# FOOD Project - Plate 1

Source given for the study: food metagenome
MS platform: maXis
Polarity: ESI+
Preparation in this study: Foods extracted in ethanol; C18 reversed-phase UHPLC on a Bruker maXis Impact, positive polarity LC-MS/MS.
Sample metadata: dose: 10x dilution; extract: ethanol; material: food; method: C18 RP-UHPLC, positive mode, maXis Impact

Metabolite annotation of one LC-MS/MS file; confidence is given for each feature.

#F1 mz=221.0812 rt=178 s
91.055 223 C7H7+
115.055 460 C9H7+
117.070 442 C9H9+
128.062 550
129.070 224 C10H9+
131.050 535 C9H7O+
144.057 191
145.065 999 C10H9O+
147.045 273 C9H7O2+
151.039 386 C8H7O3+
155.061 468
157.065 459 C11H9O+
161.060 217 C10H9O2+
177.055 260 C10H9O3+
ID: Composition C12H13O4+; not identified further.

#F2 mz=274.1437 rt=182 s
144.081 379 C10H10N+
172.076 641 C11H10NO+
173.079 122
174.102 189
175.108 79
189.019 358
202.086 999 C12H12NO2+
203.088 207
216.102 99 C13H14NO2+
224.107 219 C15H14NO+
226.087 461 C14H12NO2+
256.133 618 C16H18NO2+
257.137 86
274.144 189 C16H20NO3+ (precursor)
ID: C16H20NO3+; most likely C16H19NO3 as [M+H]+. No structure assigned. Class: Quinolines and derivatives.
Ranked candidates: 0.14 COc1c(CC2OC2(C)C)c(=O)n(C)c2ccccc12 as [M+H]+; 0.11 Edulinine, COc1c(CC(O)C(C)(C)O)c(=O)n(C)c2ccccc12 as [M+H-H2O]+; 0.11 Orijanone, COc1c(CC(=O)C(C)C)c(=O)n(C)c2ccccc12 as [M+H]+; 0.06 COc1c2c(nc3c(C)cccc13)OC(C(C)(C)O)C2 as [M+H]+ (in silico); 0.58 other

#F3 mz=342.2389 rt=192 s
70.068 265
86.098 262 C5H12N+
110.070 67
114.066 103 C4H8N3O+
120.079 79
136.072 81 C3H10N3O3+
143.116 56
144.085 52
183.150 225 C10H19N2O+
184.073 55 C7H10N3O3+
229.156 999 C11H21N2O3+
230.156 113
279.137 67
281.084 48
ID: [M+H]+ of C17H31N3O4: diprotin A, CCC(C)C(N)C(=O)N1CCCC1C(=O)NC(C(=O)O)C(C)CC, or an isomer much like it. Class: Carboxylic acids and derivatives.
Ranked candidates for C17H31N3O4 [M+H]+: 0.14 diprotin A, CCC(C)C(N)C(=O)N1CCCC1C(=O)NC(C(=O)O)C(C)CC; 0.04 Leu-Pro-Ile, CCC(C)C(NC(=O)C1CCCN1C(=O)C(N)CC(C)C)C(=O)O; 0.04 Ile-Pro-Leu, CCC(C)C(N)C(=O)N1CCCC1C(=O)NC(CC(C)C)C(=O)O; 0.78 other

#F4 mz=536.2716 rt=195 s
72.083 164
120.080 53 C8H10N+
157.098 157 C7H13N2O2+
166.086 83 C9H12NO2+
173.056 63 C6H9N2O4+
187.108 305 C8H15N2O3+
200.139 83 C9H18N3O2+
215.103 90 C9H15N2O4+
244.130 115 C10H18N3O4+
265.155 86 C14H21N2O3+
272.124 999 C11H18N3O5+
273.127 154
343.198 235 C15H27N4O5+
371.196 75
ID: C25H38N5O8+; most likely C25H37N5O8 as [M+H]+. No structure assigned. Class: Polypeptides.
Ranked candidates for C25H37N5O8 [M+H]+: 0.16 CC(C)C(N)C(=O)NCC(=O)NC(CC(=O)O)C(=O)NC(C(=O)NC(Cc1ccccc1)C(=O)O)C(C)C (in silico); 0.84 other

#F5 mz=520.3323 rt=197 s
86.098 292
89.059 430 C4H9O2+
120.080 168
129.103 177
133.086 999 C6H13O3+
136.076 154
143.119 92
159.089 105
166.088 136 C9H12NO2+
177.112 371 C8H17O4+
178.119 98
251.125 195
295.188 87
503.304 105 C22H47O12+
ID: Composition C22H50NO12+; not identified further.

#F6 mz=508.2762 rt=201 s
86.097 164 C5H12N+
120.082 999 C8H10N+
121.085 117
131.083 107 C5H11N2O2+
132.103 259 C6H14NO2+
143.118 104 C7H15N2O+
159.078 461 C6H11N2O3+
159.113 233 C7H15N2O2+
187.108 168 C8H15N2O3+
189.123 426 C8H17N2O3+
191.119 974 C11H15N2O+
192.119 117
219.114 467 C12H15N2O2+
290.171 281 C12H24N3O5+
ID: C24H38N5O7+; most likely C24H37N5O7 as [M+H]+. No structure assigned. Class: Polypeptides.

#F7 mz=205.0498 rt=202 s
91.056 326 C7H7+
119.049 202 C8H7O+
121.066 188 C8H9O+
134.036 524
147.045 821 C9H7O2+
148.048 99
149.024 142 C8H5O3+
161.024 885 C9H5O3+
162.031 999
163.034 114
175.039 644 C10H7O3+
178.026 207
203.034 114
205.049 162 C11H9O4+ (precursor)
ID: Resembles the [M+H-H2O]+ spectrum of 6-Formyl-2,3-dimethoxybenzoic acid (COc1ccc(C=O)c(C(=O)O)c1OC, m/z 193.0495); the precursor differs by +C. 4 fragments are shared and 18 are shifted. Ion formula C11H9O4+. The scaffold is a hypothesis.

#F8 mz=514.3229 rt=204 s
70.067 162
86.098 232 C5H12N+
141.103 694 C7H13N2O+
169.098 999 C8H13N2O2+
170.101 106
183.150 482 C10H19N2O+
211.145 239 C11H19N2O2+
215.139 158 C10H19N2O3+
233.149 301 C10H21N2O4+
282.179 203 C9H24N5O5+
312.191 163 C15H26N3O4+
383.230 134 C18H31N4O5+
443.285 152 C21H39N4O6+
514.323 160 C24H44N5O7+ (precursor)
ID: C24H44N5O7+; most likely C24H43N5O7 as [M+H]+. No structure assigned. Class: Polypeptides.

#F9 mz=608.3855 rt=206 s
86.098 80
89.061 663 C4H9O2+
133.086 999 C6H13O3+
134.090 74
136.076 217
177.113 460 C8H17O4+
197.128 68
221.137 69
233.149 127
237.122 108
265.116 81
591.357 231 C26H55O14+
592.365 109
608.382 79 C26H58NO14+ (precursor)
ID: Composition C26H58NO14+; not identified further. Class: Organooxygen compounds.

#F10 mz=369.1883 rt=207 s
111.082 19 C7H11O+
120.080 21
171.026 97 C5H8NaO5+
173.042 181 C5H10NaO5+
174.044 14
184.074 23
219.136 93 C12H20NaO2+
220.142 21
221.150 127
222.152 19
237.146 278 C12H22NaO3+
238.150 44
308.194 22
369.189 999 C17H30NaO7+ (precursor)
ID: C17H30NaO7+; most likely C17H30O7 as [M+Na]+. No structure assigned.

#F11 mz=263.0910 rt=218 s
107.050 343 C7H7O+
135.044 230 C8H7O2+
145.039 60
147.045 118 C9H7O2+
163.040 100 C9H7O3+
175.039 649 C10H7O3+
176.042 74
187.039 116 C11H7O3+
189.018 109
191.034 999 C10H7O4+
192.036 104
203.070 995 C12H11O3+
204.075 118
215.071 47 C13H11O3+
ID: C14H15O5+; most likely C14H14O5 as [M+H]+. No structure assigned. Class: Coumarins and derivatives.
Ranked candidates for C14H14O5 [M+H]+: 0.30 Khellactone, CC1(C)Oc2ccc3ccc(=O)oc3c2C(O)C1O; 0.13 CC1(C)Oc2c(ccc3ccc(=O)oc23)C(O)C1O; 0.06 CC1(C)Oc2cc3oc(=O)ccc3cc2C(O)C1O; 0.05 CC1(C)Oc2ccc3c(=O)ccoc3c2C(O)C1O; 0.46 other

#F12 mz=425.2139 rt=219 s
171.026 71 C5H8NaO5+
173.043 129 C5H10NaO5+
275.162 74 C15H24NaO3+
276.167 12
277.178 121 C15H26NaO3+
278.182 16
279.192 39
293.173 237 C15H26NaO4+
294.175 49
295.189 116 C15H28NaO4+
296.194 11
362.159 15
423.198 16
425.215 999 C20H34NaO8+ (precursor)
ID: C20H34NaO8+; most likely C20H34O8 as [M+Na]+. No structure assigned.
